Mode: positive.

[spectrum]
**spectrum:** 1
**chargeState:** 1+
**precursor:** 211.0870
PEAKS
> 115.0553 ... 34
> 140.0487 ... 43
> 142.0646 ... 8
> 167.0603 ... 21 C11H7N2+ (C2H4O lost)
> 168.0684 ... 30
> 169.0757 ... 100 C11H9N2+ (C2H2O lost)
> 170.0804 ... 21
> 192.0672 ... 36
> 193.0752 ... 65 C13H9N2+ (H2O lost)
> 194.0799 ... 10
Annotation: Tentative: 1-acetyl beta carboline (C13H10N2O, [M+H]+), CC(=O)c1nccc2c1[nH]c1ccccc12, or a close isomer. Class: Harmala alkaloids. RT = 4.9 min

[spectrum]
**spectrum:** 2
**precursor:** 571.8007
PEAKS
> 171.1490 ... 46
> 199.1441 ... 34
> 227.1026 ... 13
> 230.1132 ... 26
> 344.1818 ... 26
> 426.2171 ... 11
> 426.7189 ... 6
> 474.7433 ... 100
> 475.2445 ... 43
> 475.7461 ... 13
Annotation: Unassigned. RT = 4.0 min

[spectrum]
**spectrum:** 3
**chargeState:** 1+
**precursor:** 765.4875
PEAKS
> 169.1328 ... 12 C9H17N2O+
> 213.1594 ... 14
> 244.1292 ... 100
> 245.1283 ... 13
> 326.2410 ... 12
> 423.2947 ... 13
> 440.2498 ... 36
> 441.2531 ... 10
> 522.3633 ... 13
> 765.4867 ... 11 C37H65N8O9+ (precursor)
Annotation: Likely formula C37H64N8O9 ([M+H]+, ion C37H65N8O9+). (p = 0.91). RT = 3.6 min

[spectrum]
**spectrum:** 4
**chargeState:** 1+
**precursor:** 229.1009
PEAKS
> 84.0818 ... 9 C5H10N+
> 98.0578 ... 16
> 109.0494 ... 6
> 125.0716 ... 100 C6H9N2O+
> 126.0746 ... 12
> 128.0616 ... 7
> 130.0703 ... 7 C6H12NS+ (C4H5NO2 lost)
> 153.1005 ... 23 C8H13N2O+ (C2H4OS lost)
> 168.0620 ... 7
> 181.0935 ... 11
Annotation: Likely formula C10H16N2O2S ([M+H]+, ion C10H17N2O2S+). (p = 0.93). RT = 2.4 min.
Structure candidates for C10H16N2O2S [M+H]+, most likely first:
- cyclo(methionylpropyl), CSCCC1NC(=O)C2CCCN2C1=O, p=0.41
- something else, p=0.59

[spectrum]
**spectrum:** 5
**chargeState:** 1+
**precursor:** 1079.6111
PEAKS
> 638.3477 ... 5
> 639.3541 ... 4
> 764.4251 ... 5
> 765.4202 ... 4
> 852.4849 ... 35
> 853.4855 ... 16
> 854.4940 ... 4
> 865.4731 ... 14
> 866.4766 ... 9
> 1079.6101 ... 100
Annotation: Likely formula C49H82N12O15 ([M+H]+, ion C49H83N12O15+). Likely class: Polypeptides. (p = 0.91). RT = 3.4 min.
Structure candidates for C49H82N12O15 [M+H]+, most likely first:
- CCC(C)C(NC(=O)C(N)CC(N)=O)C(=O)N1CCCC1C(=O)N1CCCC1C(=O)NC(CC(C)C)C(=O)NC(C(=O)NC(CCC(N)=O)C(=O)NC(C(=O)N1CCCC1C(=O)NC(C(=O)O)C(C)C)C(C)O)C(C)O, p=0.34
- CC(C)CC(NC(=O)C1CCCN1C(=O)C1CCCN1C(=O)C(CC(C)C)NC(=O)C(N)CC(N)=O)C(=O)NC(C(=O)NC(CCC(N)=O)C(=O)NC(C(=O)N1CCCC1C(=O)NC(C(=O)O)C(C)C)C(C)O)C(C)O (in silico), p=0.03
- something else, p=0.63

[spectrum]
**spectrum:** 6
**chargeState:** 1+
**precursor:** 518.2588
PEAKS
> 86.0967 ... 8 C5H12N+
> 120.0813 ... 5 C8H10N+
> 155.0837 ... 5
> 306.1060 ... 58
> 307.1106 ... 8
> 373.1832 ... 18
> 401.1828 ... 6
> 419.1881 ... 100
> 420.1923 ... 17
> 518.2587 ... 76 C23H37N5NaO7+ (precursor)
Annotation: Likely formula C23H37N5O7 ([M+Na]+, ion C23H37N5NaO7+). (p = 0.95). RT = 3.3 min

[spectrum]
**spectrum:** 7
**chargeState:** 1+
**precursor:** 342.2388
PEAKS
> 84.0820 ... 10 C5H10N+
> 86.0964 ... 22 C5H12N+
> 110.0700 ... 9 C5H8N3+
> 112.0882 ... 7
> 142.1234 ... 12 C8H16NO+
> 157.1091 ... 7
> 166.0944 ... 13
> 185.1289 ... 7 C9H17N2O2+
> 229.1544 ... 100 C11H21N2O3+
> 244.1650 ... 8 C11H22N3O3+ (C6H10O lost)
Annotation: Likely formula C17H31N3O4 ([M+H]+, ion C17H32N3O4+). (p = 0.91). RT = 3.0 min.
Structure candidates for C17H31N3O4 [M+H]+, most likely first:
- diprotin A, CCC(C)C(N)C(=O)N1CCCC1C(=O)NC(C(=O)O)C(C)CC, p=0.14
- something else, p=0.86

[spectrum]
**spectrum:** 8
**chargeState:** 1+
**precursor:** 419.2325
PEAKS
> 86.0962 ... 11 C5H12N+
> 104.0517 ... 27 C4H10NS+
> 127.0868 ... 29 C6H11N2O+
> 129.1027 ... 11 C6H13N2O+
> 155.0805 ... 24 C7H11N2O2+
> 172.1155 ... 97 C9H18NS+
> 173.1174 ... 12
> 217.1375 ... 100 C10H21N2OS+
> 218.1375 ... 13 C10H20NO4+
> 229.1549 ... 13 C11H21N2O3+
Annotation: Likely formula C18H34N4O5S ([M+H]+, ion C18H35N4O5S+). (p = 0.95). RT = 3.1 min.
Structure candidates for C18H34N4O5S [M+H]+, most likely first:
- CSCCC(N)C(=O)NC(CC(C)C)C(=O)NCC(=O)NC(C(=O)O)C(C)C (in silico), p=0.07
- CCC(C)C(NC(=O)C(N)CCSC)C(=O)NCC(=O)NC(C(=O)O)C(C)C (in silico), p=0.04
- something else, p=0.89

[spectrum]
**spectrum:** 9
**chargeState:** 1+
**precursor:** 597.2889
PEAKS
> 101.0715 ... 16 C4H9N2O+
> 181.0990 ... 10
> 183.1482 ... 12 C10H19N2O+
> 209.0917 ... 8 C10H13N2O3+
> 217.1207 ... 9
> 229.1544 ... 100 C11H21N2O3+
> 230.1582 ... 16
> 241.0809 ... 30
> 244.1307 ... 8
> 369.1406 ... 16
Annotation: Likely formula C26H40N6O10 ([M+H]+, ion C26H41N6O10+). (p = 0.91). RT = 2.8 min.
Structure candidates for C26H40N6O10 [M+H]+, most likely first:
- CCC(C)C(NC(=O)C1CCCN1C(=O)C(CCC(N)=O)NC(=O)C(CCC(=O)O)NC(=O)C1CCC(=O)N1)C(=O)O (in silico), p=0.11
- CC(C)CC(NC(=O)C1CCCN1C(=O)C(CCC(N)=O)NC(=O)C(CCC(=O)O)NC(=O)C1CCC(=O)N1)C(=O)O (in silico), p=0.03
- something else, p=0.86

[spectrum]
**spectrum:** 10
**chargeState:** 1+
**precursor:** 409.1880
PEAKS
> 110.0713 ... 5 C5H8N3+
> 118.0665 ... 5 C8H8N+
> 144.0800 ... 8 C10H10N+
> 146.0600 ... 39 C9H8NO+
> 159.0925 ... 10 C10H11N2+
> 170.0588 ... 5
> 188.0717 ... 100 C11H10NO2+
> 189.0755 ... 12
> 205.0970 ... 6 C11H13N2O2+
> 213.1222 ... 6 C10H17N2O3+
Annotation: Composition C22H25N4O4+; not identified further. Likely class: Indoles and derivatives. (p = 0.99). RT = 1.3 min.
Structure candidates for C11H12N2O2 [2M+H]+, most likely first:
- Tryptophan, NC(Cc1c[nH]c2ccccc12)C(=O)O, p=0.30
- something else, p=0.70

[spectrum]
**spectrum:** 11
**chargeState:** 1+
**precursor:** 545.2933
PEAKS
> 119.0798 ... 26
> 129.1014 ... 19 C6H13N2O+
> 188.0714 ... 16 C11H10NO2+
> 195.0759 ... 17 C9H11N2O3+
> 213.0866 ... 16
> 215.1392 ... 89 C10H19N2O3+
> 216.1370 ... 17 C14H18NO+
> 230.1123 ... 100 C9H16N3O4+
> 316.1873 ... 32
> 331.1675 ... 29 C11H27N2O9+
Annotation: Likely formula C23H40N6O9 ([M+H]+, ion C23H41N6O9+). Likely class: Carboxylic acids and derivatives. (p = 0.94). RT = 1.2 min.
Structure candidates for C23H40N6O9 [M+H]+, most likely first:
- CC(C)C(NC(=O)C1CCCN1C(=O)C(NC(=O)C(CCC(N)=O)NC(=O)C(N)C(C)O)C(C)O)C(=O)O (in silico), p=0.22
- something else, p=0.78

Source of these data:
MS platform: maXis
Time: 0 h
Treatment: Cholic acid
Setting: bioreactor
Dataset: Bile Acid Bioreactor Samples
Repository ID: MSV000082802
